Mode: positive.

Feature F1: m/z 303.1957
95.086:16 [C7H11+]|119.086:16 [C9H11+]|159.081:25 [C11H11O+]|173.097:15 [C12H13O+]|173.133:100 [C13H17+]|197.190:27|233.154:44 [C15H21O2+]|243.138:21 [C16H19O2+]|285.185:23 [C19H25O2+]|303.196:49 [C19H27O3+ precursor]
Assignment: Ion formula C19H27O3+; adduct and structure open. Observed at 593 s.

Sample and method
Source given for the study: environmental samples
Acquired on: Q Exactive
Preparation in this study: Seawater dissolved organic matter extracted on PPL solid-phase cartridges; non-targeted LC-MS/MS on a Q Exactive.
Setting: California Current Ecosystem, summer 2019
Extract: PPL solid-phase extraction
Material: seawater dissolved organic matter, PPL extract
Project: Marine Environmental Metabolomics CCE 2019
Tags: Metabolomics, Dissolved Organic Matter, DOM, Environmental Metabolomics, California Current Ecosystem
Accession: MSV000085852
